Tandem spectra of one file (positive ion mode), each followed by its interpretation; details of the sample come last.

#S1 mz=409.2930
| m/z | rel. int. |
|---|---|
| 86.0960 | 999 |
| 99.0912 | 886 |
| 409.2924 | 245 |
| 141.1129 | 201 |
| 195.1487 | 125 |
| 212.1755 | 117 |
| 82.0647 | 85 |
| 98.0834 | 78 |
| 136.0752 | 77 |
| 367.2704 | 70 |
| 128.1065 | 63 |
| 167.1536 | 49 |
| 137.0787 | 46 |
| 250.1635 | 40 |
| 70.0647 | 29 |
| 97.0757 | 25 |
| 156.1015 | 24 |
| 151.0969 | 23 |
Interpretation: Level 3: related to the [M+H]+ ion of leupeptin, CC(=O)NC(CC(C)C)C(=O)NC(CC(C)C)C(=O)NC(C=O)CCCN=C(N)N, with -H2O (-18.0106 Da). 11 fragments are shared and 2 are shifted. That gives C20H37N6O3+. Suggests water lost: an anhydro form, or an in-source dehydration ion of the same compound. Treat the relationship as a lead only. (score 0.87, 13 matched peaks). RT = 4.5 min.
Peak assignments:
- 409.2924: C20H37N6O3+ precursor
- 367.2704: C19H35N4O3+ (loss of CH2N2)
- 212.1755: C11H22N3O+
- 195.1487: C11H19N2O+
- 167.1536: C10H19N2+
- 156.1015: C8H14NO2+
- 141.1129: C6H13N4+
- 128.1065: C7H14NO+
- 99.0912: C5H11N2+
- 86.0960: C5H12N+
- 82.0647: C5H8N+

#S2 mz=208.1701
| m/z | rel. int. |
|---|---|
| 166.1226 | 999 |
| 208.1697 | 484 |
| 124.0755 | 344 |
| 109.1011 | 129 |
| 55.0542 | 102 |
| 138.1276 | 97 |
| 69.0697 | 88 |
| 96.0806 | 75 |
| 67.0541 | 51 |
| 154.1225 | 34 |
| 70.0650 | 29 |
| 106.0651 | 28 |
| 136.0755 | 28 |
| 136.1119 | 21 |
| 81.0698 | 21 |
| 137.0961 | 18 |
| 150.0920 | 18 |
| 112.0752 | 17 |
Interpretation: The ion is C13H22NO+. Estimated probability 0.99. RT = 4.6 min.
Peak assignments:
- 208.1697: C13H22NO+ precursor
- 166.1226: C10H16NO+ (loss of C3H6)
- 138.1276: C9H16N+ (loss of C4H6O)
- 124.0755: C7H10NO+ (loss of C6H12)
- 109.1011: C8H13+ (loss of C5H9NO)
- 96.0806: C6H10N+
- 69.0697: C5H9+
- 67.0541: C5H7+
- 55.0542: C4H7+

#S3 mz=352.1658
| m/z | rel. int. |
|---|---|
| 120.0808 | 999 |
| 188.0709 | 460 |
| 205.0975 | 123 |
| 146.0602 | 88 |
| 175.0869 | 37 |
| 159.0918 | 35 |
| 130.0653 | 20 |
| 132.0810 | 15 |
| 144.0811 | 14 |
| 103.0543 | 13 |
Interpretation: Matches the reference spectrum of H-phe-trp-oh. Formula C20H21N3O3, ion [M+H]+, structure NC(Cc1ccccc1)C(=O)NC(Cc1c[nH]c2ccccc12)C(=O)O. (Carboxylic acids and derivatives). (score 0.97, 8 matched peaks). RT = 4.4 min.
Peak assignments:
- 205.0975: C11H13N2O2+ (piece *NC(Cc1c[nH]c2ccccc12)C(=O)O)
- 188.0709: C11H10NO2+ (piece *C(Cc1c[nH]c2ccccc12)C(=O)O)
- 175.0869: C10H11N2O+
- 159.0918: C10H11N2+ tryptophan immonium
- 146.0602: C9H8NO+
- 130.0653: C9H8N+ indolylmethyl (quinolinium)
- 120.0808: C8H10N+ phenylalanine immonium
- 103.0543: C8H7+

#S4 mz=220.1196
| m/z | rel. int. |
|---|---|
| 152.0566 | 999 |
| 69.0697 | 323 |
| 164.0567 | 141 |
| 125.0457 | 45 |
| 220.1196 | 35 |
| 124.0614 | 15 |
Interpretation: The ion is C10H14N5O+. Estimated probability 1.00. RT = 4.5 min.
Peak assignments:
- 220.1196: C10H14N5O+ precursor
- 164.0567: C6H6N5O+ (loss of C4H8)
- 152.0566: C5H6N5O+ (loss of C5H8)
- 125.0457: C4H5N4O+ (loss of C6H9N)
- 69.0697: C5H9+

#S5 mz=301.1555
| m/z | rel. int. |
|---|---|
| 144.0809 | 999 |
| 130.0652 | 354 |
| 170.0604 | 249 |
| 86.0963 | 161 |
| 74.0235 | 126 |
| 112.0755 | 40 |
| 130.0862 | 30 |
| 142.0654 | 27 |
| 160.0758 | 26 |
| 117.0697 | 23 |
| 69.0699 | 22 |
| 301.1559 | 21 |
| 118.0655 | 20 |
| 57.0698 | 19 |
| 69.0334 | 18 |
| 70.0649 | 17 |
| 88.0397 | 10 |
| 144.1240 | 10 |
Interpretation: The ion is C17H21N2O3+. Estimated probability 0.99. RT = 4.4 min.
Peak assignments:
- 301.1559: C17H21N2O3+ precursor
- 170.0604: C11H8NO+
- 144.0809: C10H10N+
- 130.0652: C9H8N+
- 86.0963: C5H12N+
- 74.0235: C2H4NO2+

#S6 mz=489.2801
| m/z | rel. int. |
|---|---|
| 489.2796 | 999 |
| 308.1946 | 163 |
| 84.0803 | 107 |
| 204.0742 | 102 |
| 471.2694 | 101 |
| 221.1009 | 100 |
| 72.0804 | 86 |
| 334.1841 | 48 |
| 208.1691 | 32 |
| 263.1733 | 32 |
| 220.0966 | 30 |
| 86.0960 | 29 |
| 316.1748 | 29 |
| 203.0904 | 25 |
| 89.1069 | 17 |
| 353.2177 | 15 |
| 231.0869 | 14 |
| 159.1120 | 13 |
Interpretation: C22H38N6NaO5+; most likely C22H38N6O5 as [M+Na]+. No structure assigned. Estimated probability 0.98. RT = 4.5 min.
Peak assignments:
- 489.2796: C22H38N6NaO5+ precursor
- 471.2694: C22H36N6NaO4+ (loss of H2O)
- 334.1841: C14H25N5NaO3+
- 316.1748: C14H23N5NaO2+
- 308.1946: C14H27N3NaO3+
- 263.1733: C13H24N2NaO2+
- 221.1009: C8H14N4NaO2+
- 220.0966: C12H14NO3+
- 208.1691: C13H22NO+
- 204.0742: C8H11N3NaO2+
- 203.0904: C8H12N4NaO+
- 159.1120: C7H15N2O2+
- 89.1069: C4H13N2+
- 86.0960: C5H12N+
- 84.0803: C5H10N+
- 72.0804: C4H10N+

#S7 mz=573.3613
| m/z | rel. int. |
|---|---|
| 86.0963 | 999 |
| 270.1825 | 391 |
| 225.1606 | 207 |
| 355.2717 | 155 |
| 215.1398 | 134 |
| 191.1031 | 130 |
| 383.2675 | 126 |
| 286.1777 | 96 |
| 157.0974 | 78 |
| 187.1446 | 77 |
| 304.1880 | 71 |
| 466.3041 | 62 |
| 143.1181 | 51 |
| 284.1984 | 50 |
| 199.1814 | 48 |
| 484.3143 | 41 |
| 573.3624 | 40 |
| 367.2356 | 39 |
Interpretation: C26H49N6O8+; most likely C26H48N6O8 as [M+H]+. No structure assigned. Estimated probability 1.00. RT = 4.5 min.
Peak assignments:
- 573.3624: C26H49N6O8+ precursor
- 484.3143: C23H42N5O6+ (loss of C3H7NO2)
- 383.2675: C21H37NO5+•
- 225.1606: C12H21N2O2+
- 215.1398: C10H19N2O3+
- 199.1814: C11H23N2O+
- 187.1446: C9H19N2O2+
- 157.0974: C7H13N2O2+
- 143.1181: C7H15N2O+
- 86.0963: C5H12N+

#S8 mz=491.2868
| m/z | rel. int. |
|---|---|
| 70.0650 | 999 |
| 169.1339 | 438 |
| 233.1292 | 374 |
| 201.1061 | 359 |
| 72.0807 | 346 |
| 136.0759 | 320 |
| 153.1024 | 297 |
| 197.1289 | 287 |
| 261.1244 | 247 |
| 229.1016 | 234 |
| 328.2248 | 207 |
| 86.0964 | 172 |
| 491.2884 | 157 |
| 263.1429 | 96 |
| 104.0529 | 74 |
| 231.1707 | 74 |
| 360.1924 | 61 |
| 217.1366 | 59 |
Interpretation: C25H39N4O6+; most likely C25H38N4O6 as [M+H]+. No structure assigned. Class: Polypeptides. Estimated probability 0.99. RT = 4.4 min.
Peak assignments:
- 491.2884: C25H39N4O6+ precursor
- 360.1924: C19H26N3O4+
- 263.1429: C19H19O+
- 261.1244: C14H17N2O3+
- 233.1292: C13H17N2O2+
- 231.1707: C11H23N2O3+
- 229.1016: C18H13+
- 197.1289: C10H17N2O2+
- 169.1339: C9H17N2O+
- 153.1024: C8H13N2O+
- 136.0759: C8H10NO+
- 86.0964: C5H12N+
- 72.0807: C4H10N+
- 70.0650: C4H8N+

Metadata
Species: Burkholderia
Acquired on: Orbitrap ID-X
Preparation in this study: Culture extracts made by butanol extraction, XAD resin adsorption or methanol pellet extraction; non-targeted LC-MS/MS on an Orbitrap ID-X.
Sample: method: Orbitrap ID-X LC-MS/MS; medium: M20; extract: butanol
Title: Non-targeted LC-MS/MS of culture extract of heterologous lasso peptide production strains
